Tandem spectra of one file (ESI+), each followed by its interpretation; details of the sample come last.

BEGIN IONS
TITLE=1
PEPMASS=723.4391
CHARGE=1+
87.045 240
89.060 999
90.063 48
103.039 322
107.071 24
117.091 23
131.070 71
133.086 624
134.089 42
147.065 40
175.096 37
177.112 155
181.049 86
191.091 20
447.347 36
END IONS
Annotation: [M+H]+ of C32H66O17: HO-PEG16-OH, OCCOCCOCCOCCOCCOCCOCCOCCOCCOCCOCCOCCOCCOCCOCCOCCO. Class: Organooxygen compounds. Retention 2.7 min.
Chance of each structure for C32H66O17 [M+H]+: HO-PEG16-OH, OCCOCCOCCOCCOCCOCCOCCOCCOCCOCCOCCOCCOCCOCCOCCOCCO 92% | other 8%
Annotated peaks: 181.049 = C9H9O4+ | 177.112 = C8H17O4+ (*CCOCCOCCOCCO) | 131.070 = C6H11O3+ | 103.039 = C4H7O3+ | 89.060 = C4H9O2+ (*CCOCCO) | 87.045 = C4H7O2+

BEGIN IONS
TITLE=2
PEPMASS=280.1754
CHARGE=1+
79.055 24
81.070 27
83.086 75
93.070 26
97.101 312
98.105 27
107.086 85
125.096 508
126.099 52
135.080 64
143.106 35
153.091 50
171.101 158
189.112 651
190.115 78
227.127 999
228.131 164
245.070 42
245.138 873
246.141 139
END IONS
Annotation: C12H26NO6+; most likely C12H22O6 as [M+NH4]+. No structure assigned. Retention 2.7 min.
Annotated peaks: 245.138 = C12H21O5+ loss of H2O + NH3 | 227.127 = C12H19O4+ loss of 2 H2O + NH3 | 189.112 = C9H17O4+ loss of C3H9NO2 | 171.101 = C9H15O3+ | 153.091 = C9H13O2+ | 135.080 = C9H11O+ | 125.096 = C8H13O+ | 107.086 = C8H11+ | 97.101 = C7H13+ | 83.086 = C6H11+

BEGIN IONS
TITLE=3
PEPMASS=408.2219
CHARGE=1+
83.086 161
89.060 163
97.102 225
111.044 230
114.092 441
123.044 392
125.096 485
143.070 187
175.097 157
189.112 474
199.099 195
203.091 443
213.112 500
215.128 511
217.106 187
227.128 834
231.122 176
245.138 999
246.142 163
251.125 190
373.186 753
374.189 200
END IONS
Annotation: Ion formula C18H34NO9+; adduct and structure open. Retention 3.4 min.
Annotated peaks: 373.186 = C18H29O8+ loss of H2O + NH3 | 245.138 = C12H21O5+ | 231.122 = C11H19O5+ | 227.128 = C12H19O4+ | 215.128 = C11H19O4+ | 213.112 = C11H17O4+ | 203.091 = C9H15O5+ | 199.099 = C13H13NO+• | 189.112 = C9H17O4+ | 175.097 = C8H15O4+ | 143.070 = C7H11O3+ | 125.096 = C8H13O+ | 123.044 = C7H7O2+ | 111.044 = C6H7O2+ | 97.102 = C7H13+ | 89.060 = C4H9O2+ | 83.086 = C6H11+

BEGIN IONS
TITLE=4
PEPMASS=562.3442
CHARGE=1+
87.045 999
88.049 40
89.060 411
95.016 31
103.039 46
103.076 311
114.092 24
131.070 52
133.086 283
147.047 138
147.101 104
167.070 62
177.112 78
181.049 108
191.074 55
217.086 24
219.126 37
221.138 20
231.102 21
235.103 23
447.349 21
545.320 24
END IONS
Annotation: C24H52NO13+; most likely C24H48O13 as [M+NH4]+. No structure assigned. Class: Organooxygen compounds. Retention 2.8 min.
Chance of each structure for C24H48O13 [M+NH4]+: CC(=O)OCCOCCOCCOCCOCCOCCOCCOCCOCCOCCOCCO (in silico) 22% | other 78%
Annotated peaks: 181.049 = C9H9O4+ | 177.112 = C8H17O4+ | 167.070 = C9H11O3+ | 147.101 = C7H15O3+ | 131.070 = C6H11O3+ | 103.076 = C5H11O2+ | 103.039 = C4H7O3+ | 89.060 = C4H9O2+ | 87.045 = C4H7O2+

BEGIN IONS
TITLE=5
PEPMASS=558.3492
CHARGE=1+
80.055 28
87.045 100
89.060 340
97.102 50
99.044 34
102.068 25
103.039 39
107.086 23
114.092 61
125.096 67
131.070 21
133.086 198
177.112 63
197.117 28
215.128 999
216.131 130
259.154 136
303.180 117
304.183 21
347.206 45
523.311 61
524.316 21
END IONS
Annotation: C25H52NO12+; most likely C25H48O12 as [M+NH4]+. No structure assigned. Retention 3.4 min.
Chance of each structure for C25H48O12 [M+NH4]+: O=C(O)CCCCCCCC(=O)OCCOCCOCCOCCOCCOCCOCCOCCO (in silico) 13% | O=C(CCCCCCCC(=O)OCCOCCOCCOCCO)OCCOCCOCCOCCO (in silico) 9% | other 78%
Annotated peaks: 523.311 = C25H47O11+ loss of H2O + NH3 | 303.180 = C15H27O6+ | 259.154 = C13H23O5+ | 215.128 = C11H19O4+ | 177.112 = C8H17O4+ | 125.096 = C8H13O+ | 97.102 = C7H13+ | 89.060 = C4H9O2+ | 87.045 = C4H7O2+

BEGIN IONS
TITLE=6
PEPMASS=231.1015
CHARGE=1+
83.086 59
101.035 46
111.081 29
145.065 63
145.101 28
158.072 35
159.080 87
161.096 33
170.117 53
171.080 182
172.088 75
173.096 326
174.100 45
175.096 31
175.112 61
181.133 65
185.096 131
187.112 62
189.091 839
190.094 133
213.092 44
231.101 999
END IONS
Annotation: Ion formula C14H15O3+; adduct and structure open. Retention 3.0 min.
Annotated peaks: 231.101 = precursor | 213.092 = C14H13O2+ loss of H2O | 189.091 = C12H13O2+ loss of C2H2O | 187.112 = C13H15O+ loss of CO2 | 185.096 = C13H13O+ loss of CH2O2 | 175.112 = C12H15O+ loss of C2O2 | 173.096 = C12H13O+ loss of C2H2O2 | 171.080 = C12H11O+ loss of C2H4O2 | 159.080 = C11H11O+ loss of C3H4O2 | 145.065 = C10H9O+ loss of C4H6O2 | 83.086 = C6H11+

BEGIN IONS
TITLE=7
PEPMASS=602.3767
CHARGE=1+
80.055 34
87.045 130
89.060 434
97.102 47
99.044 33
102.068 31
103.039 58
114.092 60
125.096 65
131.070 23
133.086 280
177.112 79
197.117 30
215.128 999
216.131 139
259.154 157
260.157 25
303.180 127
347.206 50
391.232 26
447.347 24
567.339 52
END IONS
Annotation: C27H56NO13+; most likely C27H52O13 as [M+NH4]+. No structure assigned. Retention 3.5 min.
Chance of each structure for C27H52O13 [M+NH4]+: O=C(O)CCCCCCCC(=O)OCCOCCOCCOCCOCCOCCOCCOCCOCCO (in silico) 15% | O=C(CCCCCCCC(=O)OCCOCCOCCOCCOCCO)OCCOCCOCCOCCO (in silico) 7% | other 78%
Annotated peaks: 567.339 = C27H51O12+ loss of H2O + NH3 | 303.180 = C15H27O6+ | 259.154 = C13H23O5+ | 215.128 = C11H19O4+ | 177.112 = C8H17O4+ | 125.096 = C8H13O+ | 103.039 = C4H7O3+ | 97.102 = C7H13+ | 89.060 = C4H9O2+ | 87.045 = C4H7O2+

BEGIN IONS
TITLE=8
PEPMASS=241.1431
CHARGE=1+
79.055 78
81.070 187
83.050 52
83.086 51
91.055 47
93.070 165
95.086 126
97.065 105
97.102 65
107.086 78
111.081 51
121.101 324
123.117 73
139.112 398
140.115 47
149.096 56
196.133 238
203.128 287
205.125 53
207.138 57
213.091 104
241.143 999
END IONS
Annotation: Ion formula C13H21O4+; adduct and structure open. Retention 3.0 min.
Annotated peaks: 241.143 = precursor | 203.128 = C10H19O4+ loss of C3H2 | 149.096 = C10H13O+ loss of C3H8O3 | 139.112 = C9H15O+ | 123.117 = C9H15+ | 121.101 = C9H13+ | 111.081 = C7H11O+ | 107.086 = C8H11+ | 97.102 = C7H13+ | 97.065 = C6H9O+ | 95.086 = C7H11+ | 93.070 = C7H9+ | 91.055 = C7H7+ | 83.086 = C6H11+ | 83.050 = C5H7O+ | 81.070 = C6H9+ | 79.055 = C6H7+

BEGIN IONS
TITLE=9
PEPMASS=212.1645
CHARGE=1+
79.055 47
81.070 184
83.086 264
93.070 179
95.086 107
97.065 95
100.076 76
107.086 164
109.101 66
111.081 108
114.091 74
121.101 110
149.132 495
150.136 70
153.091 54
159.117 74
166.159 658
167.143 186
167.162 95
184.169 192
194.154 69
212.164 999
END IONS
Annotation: Ion formula C12H22NO2+; adduct and structure open. Retention 3.4 min.
Annotated peaks: 212.164 = precursor | 194.154 = C12H20NO+ loss of H2O | 184.169 = C11H22NO+ loss of CO | 167.143 = C11H19O+ loss of CH3NO | 166.159 = C11H20N+ loss of CH2O2 | 159.117 = C12H15+ loss of 2 H2O + NH3 | 153.091 = C9H13O2+ loss of C3H9N | 149.132 = C11H17+ loss of CH5NO2 | 121.101 = C9H13+ loss of C3H9NO2 | 114.091 = C6H12NO+ loss of C6H10O | 111.081 = C7H11O+ | 109.101 = C8H13+ | 107.086 = C8H11+ | 100.076 = C5H10NO+ | 97.065 = C6H9O+ | 95.086 = C7H11+ | 93.070 = C7H9+ | 83.086 = C6H11+ | 81.070 = C6H9+ | 79.055 = C6H7+

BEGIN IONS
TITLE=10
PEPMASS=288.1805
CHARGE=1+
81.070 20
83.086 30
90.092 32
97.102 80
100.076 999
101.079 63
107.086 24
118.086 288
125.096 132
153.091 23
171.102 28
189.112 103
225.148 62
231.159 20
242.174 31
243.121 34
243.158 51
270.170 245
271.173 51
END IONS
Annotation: C14H26NO5+; most likely C14H25NO5 as [M+H]+. No structure assigned. Retention 3.4 min.
Annotated peaks: 270.170 = C14H24NO4+ loss of H2O | 225.148 = C13H21O3+ loss of CH5NO2 | 189.112 = C9H17O4+ loss of C5H9NO | 125.096 = C8H13O+ | 118.086 = C5H12NO2+ | 100.076 = C5H10NO+ | 97.102 = C7H13+

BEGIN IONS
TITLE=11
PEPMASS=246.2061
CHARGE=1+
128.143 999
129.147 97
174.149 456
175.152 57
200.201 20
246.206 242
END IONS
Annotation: C13H28NO3+; most likely C13H27NO3 as [M+H]+. No structure assigned. Class: Carboxylic acids and derivatives. Retention 2.7 min.
Annotated peaks: 246.206 = precursor | 174.149 = C9H20NO2+ loss of C4H8O | 128.143 = C8H18N+

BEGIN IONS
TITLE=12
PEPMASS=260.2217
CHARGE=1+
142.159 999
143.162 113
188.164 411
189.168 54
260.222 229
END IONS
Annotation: C14H30NO3+; most likely C14H29NO3 as [M+H]+. No structure assigned. Class: Carboxylic acids and derivatives. Retention 3.2 min.
Chance of each structure for C14H29NO3 [M+H]+: CCCCCCCCC(NC(C)(C)CO)C(=O)O (in silico) 11% | other 89%
Annotated peaks: 260.222 = precursor | 188.164 = C10H22NO2+ loss of C4H8O | 142.159 = C9H20N+

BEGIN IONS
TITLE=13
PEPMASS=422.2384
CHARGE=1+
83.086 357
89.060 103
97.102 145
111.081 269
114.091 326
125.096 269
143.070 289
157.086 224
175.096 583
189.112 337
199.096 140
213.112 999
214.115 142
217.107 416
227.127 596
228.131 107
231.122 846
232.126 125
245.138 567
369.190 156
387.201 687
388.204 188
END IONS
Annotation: Ion formula C19H36NO9+; adduct and structure open. Class: Glycerolipids. Retention 3.5 min.
Annotated peaks: 387.201 = C19H31O8+ loss of H2O + NH3 | 369.190 = C19H29O7+ loss of 2 H2O + NH3 | 245.138 = C12H21O5+ | 231.122 = C11H19O5+ | 227.127 = C12H19O4+ | 217.107 = C10H17O5+ | 213.112 = C11H17O4+ | 199.096 = C10H15O4+ | 189.112 = C9H17O4+ | 175.096 = C8H15O4+ | 157.086 = C8H13O3+ | 143.070 = C7H11O3+ | 125.096 = C8H13O+ | 111.081 = C7H11O+ | 97.102 = C7H13+ | 89.060 = C4H9O2+ | 83.086 = C6H11+

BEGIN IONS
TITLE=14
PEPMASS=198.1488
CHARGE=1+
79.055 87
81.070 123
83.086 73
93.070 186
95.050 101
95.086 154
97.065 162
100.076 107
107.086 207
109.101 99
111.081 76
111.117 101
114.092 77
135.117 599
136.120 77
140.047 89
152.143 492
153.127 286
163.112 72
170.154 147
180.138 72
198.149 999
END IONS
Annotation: Ion formula C11H20NO2+; adduct and structure open. Retention 3.0 min.
Annotated peaks: 198.149 = precursor | 180.138 = C11H18NO+ loss of H2O | 170.154 = C10H20NO+ loss of CO | 163.112 = C11H15O+ loss of H2O + NH3 | 153.127 = C10H17O+ loss of CH3NO | 152.143 = C10H18N+ loss of CH2O2 | 135.117 = C10H15+ loss of CH5NO2 | 114.092 = C6H12NO+ loss of C5H8O | 111.117 = C8H15+ loss of C3H5NO2 | 111.081 = C7H11O+ loss of C4H9NO | 109.101 = C8H13+ loss of C3H7NO2 | 107.086 = C8H11+ loss of C3H9NO2 | 100.076 = C5H10NO+ loss of C6H10O | 97.065 = C6H9O+ | 95.086 = C7H11+ | 95.050 = C6H7O+ | 93.070 = C7H9+ | 83.086 = C6H11+ | 81.070 = C6H9+ | 79.055 = C6H7+

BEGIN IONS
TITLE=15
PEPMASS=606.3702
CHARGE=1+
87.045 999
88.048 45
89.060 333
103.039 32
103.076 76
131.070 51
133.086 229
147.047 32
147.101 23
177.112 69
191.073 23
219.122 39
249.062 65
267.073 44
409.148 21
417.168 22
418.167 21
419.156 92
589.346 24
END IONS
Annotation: C26H56NO14+; most likely C26H52O14 as [M+NH4]+. No structure assigned. Class: Carboxylic acids and derivatives. Retention 2.8 min.
Chance of each structure for C26H52O14 [M+NH4]+: CC(=O)OCCOCCOCCOCCOCCOCCOCCOCCOCCOCCOCCOCCO (in silico) 23% | other 77%
Annotated peaks: 177.112 = C8H17O4+ | 131.070 = C6H11O3+ | 103.076 = C5H11O2+ | 89.060 = C4H9O2+ | 87.045 = C4H7O2+

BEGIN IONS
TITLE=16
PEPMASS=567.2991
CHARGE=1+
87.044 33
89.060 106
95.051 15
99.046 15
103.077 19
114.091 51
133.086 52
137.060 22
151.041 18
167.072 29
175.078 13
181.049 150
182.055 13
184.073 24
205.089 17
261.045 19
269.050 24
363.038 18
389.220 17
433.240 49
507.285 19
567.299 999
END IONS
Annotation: C24H48NaO13+; most likely C24H48O13 as [M+Na]+. No structure assigned. Class: Organooxygen compounds. Another ion of the same compound would help confirm this. Retention 2.8 min.
Annotated peaks: 567.299 = precursor | 433.240 = C19H38NaO9+ | 269.050 = C8H13O10+ | 261.045 = C6H13O11+ | 184.073 = C9H12O4+• | 181.049 = C9H9O4+ | 137.060 = C8H9O2+ | 89.060 = C4H9O2+ | 87.044 = C4H7O2+

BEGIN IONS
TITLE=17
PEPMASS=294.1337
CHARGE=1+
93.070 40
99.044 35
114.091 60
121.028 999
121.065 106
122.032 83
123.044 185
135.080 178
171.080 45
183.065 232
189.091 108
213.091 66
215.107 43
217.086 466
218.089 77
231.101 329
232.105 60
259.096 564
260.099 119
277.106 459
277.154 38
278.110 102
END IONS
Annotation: Ion formula C15H20NO5+; adduct and structure open. Retention 3.0 min.
Annotated peaks: 277.106 = C15H17O5+ loss of NH3 | 259.096 = C15H15O4+ loss of H2O + NH3 | 231.101 = C14H15O3+ loss of CH5NO2 | 217.086 = C13H13O3+ loss of C2H7NO2 | 215.107 = C14H15O2+ loss of CH5NO3 | 213.091 = C14H13O2+ loss of CH7NO3 | 189.091 = C12H13O2+ | 183.065 = C9H11O4+ | 171.080 = C12H11O+ | 135.080 = C9H11O+ | 123.044 = C7H7O2+ | 121.065 = C8H9O+ | 121.028 = C7H5O2+

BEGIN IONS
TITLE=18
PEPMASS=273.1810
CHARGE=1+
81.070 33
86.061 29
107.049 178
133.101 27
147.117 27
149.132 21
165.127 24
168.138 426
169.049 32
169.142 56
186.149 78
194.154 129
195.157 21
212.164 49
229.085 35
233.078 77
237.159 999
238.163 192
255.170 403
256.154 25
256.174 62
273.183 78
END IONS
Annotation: Ion formula probably C13H25N2O4+. Retention 3.0 min.
Annotated peaks: 273.183 = precursor | 255.170 = C13H23N2O3+ loss of H2O | 237.159 = C13H21N2O2+ loss of 2 H2O | 212.164 = C12H22NO2+ loss of CH3NO2 | 194.154 = C12H20NO+ loss of CH5NO3 | 186.149 = C10H20NO2+ loss of C3H5NO2 | 168.138 = C10H18NO+ | 107.049 = C7H7O+

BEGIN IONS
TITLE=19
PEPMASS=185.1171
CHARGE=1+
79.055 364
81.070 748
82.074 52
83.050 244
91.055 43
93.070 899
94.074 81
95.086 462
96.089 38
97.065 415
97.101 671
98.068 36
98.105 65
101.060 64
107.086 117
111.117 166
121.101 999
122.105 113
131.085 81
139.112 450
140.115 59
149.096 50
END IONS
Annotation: C10H17O3+; most likely C10H16O3 as [M+H]+. No structure assigned. Retention 3.2 min.
Annotated peaks: 149.096 = C10H13O+ loss of 2 H2O | 139.112 = C9H15O+ loss of CH2O2 | 131.085 = C10H11+ loss of 3 H2O | 121.101 = C9H13+ loss of CH2O2 + H2O | 111.117 = C8H15+ loss of C2H2O3 | 107.086 = C8H11+ loss of C2H6O3 | 101.060 = C5H9O2+ loss of C5H8O | 97.101 = C7H13+ loss of C3H4O3 | 97.065 = C6H9O+ loss of C4H8O2 | 95.086 = C7H11+ loss of C3H6O3 | 93.070 = C7H9+ loss of C3H8O3 | 91.055 = C7H7+ loss of C3H10O3 | 83.050 = C5H7O+ | 81.070 = C6H9+ | 79.055 = C6H7+

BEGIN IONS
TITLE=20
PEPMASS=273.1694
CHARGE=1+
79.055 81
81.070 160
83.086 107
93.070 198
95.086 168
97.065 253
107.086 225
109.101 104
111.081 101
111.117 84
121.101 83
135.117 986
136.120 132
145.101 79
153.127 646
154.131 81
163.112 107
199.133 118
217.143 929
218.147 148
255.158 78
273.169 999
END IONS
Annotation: C14H25O5+; most likely C14H24O5 as [M+H]+. No structure assigned. Retention 3.4 min.
Annotated peaks: 273.169 = precursor | 217.143 = C11H21O4+ loss of C3H4O | 199.133 = C11H19O3+ loss of C3H6O2 | 163.112 = C11H15O+ | 153.127 = C10H17O+ | 145.101 = C11H13+ | 135.117 = C10H15+ | 121.101 = C9H13+ | 111.117 = C8H15+ | 111.081 = C7H11O+ | 109.101 = C8H13+ | 107.086 = C8H11+ | 97.065 = C6H9O+ | 95.086 = C7H11+ | 93.070 = C7H9+ | 83.086 = C6H11+ | 81.070 = C6H9+ | 79.055 = C6H7+

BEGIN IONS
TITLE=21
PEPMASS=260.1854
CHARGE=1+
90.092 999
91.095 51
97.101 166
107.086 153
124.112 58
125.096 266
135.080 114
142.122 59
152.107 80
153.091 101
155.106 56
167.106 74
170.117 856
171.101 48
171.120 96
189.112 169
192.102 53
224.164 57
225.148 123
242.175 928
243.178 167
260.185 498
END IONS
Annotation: Ion formula C13H26NO4+; adduct and structure open. Retention 2.8 min.
Annotated peaks: 260.185 = precursor | 242.175 = C13H24NO3+ loss of H2O | 225.148 = C13H21O3+ loss of H2O + NH3 | 224.164 = C13H22NO2+ loss of 2 H2O | 189.112 = C9H17O4+ loss of C4H9N | 171.101 = C9H15O3+ loss of C4H11NO | 170.117 = C9H16NO2+ loss of C4H10O2 | 167.106 = C10H15O2+ loss of C3H11NO2 | 155.106 = C9H15O2+ | 142.122 = C8H16NO+ | 135.080 = C9H11O+ | 125.096 = C8H13O+ | 124.112 = C8H14N+ | 107.086 = C8H11+ | 97.101 = C7H13+ | 90.092 = C4H12NO+

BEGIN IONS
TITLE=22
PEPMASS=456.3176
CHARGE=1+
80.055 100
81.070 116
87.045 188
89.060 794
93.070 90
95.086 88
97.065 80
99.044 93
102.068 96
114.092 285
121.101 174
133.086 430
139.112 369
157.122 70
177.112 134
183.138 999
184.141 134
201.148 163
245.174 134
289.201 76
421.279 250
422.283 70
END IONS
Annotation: Ion formula C21H46NO9+; adduct and structure open. Retention 3.5 min.
Annotated peaks: 421.279 = C21H41O8+ loss of H2O + NH3 | 245.174 = C13H25O4+ | 201.148 = C11H21O3+ | 183.138 = C11H19O2+ | 177.112 = C8H17O4+ | 157.122 = C9H17O2+ | 139.112 = C9H15O+ | 121.101 = C9H13+ | 99.044 = C5H7O2+ | 97.065 = C6H9O+ | 95.086 = C7H11+ | 93.070 = C7H9+ | 89.060 = C4H9O2+ | 87.045 = C4H7O2+ | 81.070 = C6H9+

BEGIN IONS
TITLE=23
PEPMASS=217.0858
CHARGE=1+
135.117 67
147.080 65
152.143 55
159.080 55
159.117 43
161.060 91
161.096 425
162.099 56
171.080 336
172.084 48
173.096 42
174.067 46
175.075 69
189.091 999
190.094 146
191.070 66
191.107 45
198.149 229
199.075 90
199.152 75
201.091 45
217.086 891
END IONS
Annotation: Ion formula C13H13O3+; adduct and structure open. Retention 3.0 min.
Annotated peaks: 217.086 = precursor | 199.075 = C13H11O2+ loss of H2O | 191.070 = C11H11O3+ loss of C2H2 | 189.091 = C12H13O2+ loss of CO | 175.075 = C11H11O2+ loss of C2H2O | 173.096 = C12H13O+ loss of CO2 | 171.080 = C12H11O+ loss of CH2O2 | 161.096 = C11H13O+ loss of C2O2 | 161.060 = C10H9O2+ loss of C3H4O | 159.080 = C11H11O+ loss of C2H2O2 | 147.080 = C10H11O+ loss of C3H2O2

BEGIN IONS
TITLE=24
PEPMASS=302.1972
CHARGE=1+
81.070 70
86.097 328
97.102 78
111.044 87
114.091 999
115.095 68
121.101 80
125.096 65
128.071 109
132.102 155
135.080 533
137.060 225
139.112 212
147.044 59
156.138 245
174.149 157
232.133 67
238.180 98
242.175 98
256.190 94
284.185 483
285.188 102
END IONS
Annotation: C15H28NO5+; most likely C15H27NO5 as [M+H]+. No structure assigned. Retention 3.5 min.
Annotated peaks: 284.185 = C15H26NO4+ loss of H2O | 256.190 = C14H26NO3+ loss of CH2O2 | 242.175 = C13H24NO3+ loss of C2H4O2 | 238.180 = C14H24NO2+ loss of CH2O2 + H2O | 232.133 = C14H18NO2+ loss of CH10O3 | 174.149 = C9H20NO2+ | 156.138 = C9H18NO+ | 147.044 = C9H7O2+ | 139.112 = C9H15O+ | 137.060 = C8H9O2+ | 135.080 = C9H11O+ | 132.102 = C6H14NO2+ | 128.071 = C6H10NO2+ | 125.096 = C8H13O+ | 121.101 = C9H13+ | 114.091 = C6H12NO+ | 111.044 = C6H7O2+ | 97.102 = C7H13+ | 86.097 = C5H12N+ | 81.070 = C6H9+

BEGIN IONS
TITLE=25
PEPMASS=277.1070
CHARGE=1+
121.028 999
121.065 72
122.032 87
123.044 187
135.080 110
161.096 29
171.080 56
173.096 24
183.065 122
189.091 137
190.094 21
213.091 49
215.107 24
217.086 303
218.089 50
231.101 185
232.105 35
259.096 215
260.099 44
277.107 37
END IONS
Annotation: Ion formula C15H17O5+; adduct and structure open. Retention 3.0 min.
Annotated peaks: 277.107 = precursor | 259.096 = C15H15O4+ loss of H2O | 231.101 = C14H15O3+ loss of CH2O2 | 217.086 = C13H13O3+ loss of C2H4O2 | 213.091 = C14H13O2+ loss of CH2O2 + H2O | 189.091 = C12H13O2+ loss of C3H4O3 | 183.065 = C9H11O4+ loss of C6H6O | 171.080 = C12H11O+ | 135.080 = C9H11O+ | 123.044 = C7H7O2+ | 121.065 = C8H9O+ | 121.028 = C7H5O2+

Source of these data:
Source given for the study: environmental samples
Acquired on: Q Exactive
Preparation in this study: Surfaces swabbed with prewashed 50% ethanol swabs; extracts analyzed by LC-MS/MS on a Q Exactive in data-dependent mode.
Setting: roommates apartment
Extract: 50% ethanol swab
Material: surface swab
Project: MS Human Habitat Group 4
Keywords: Room, floor, furniture, environment
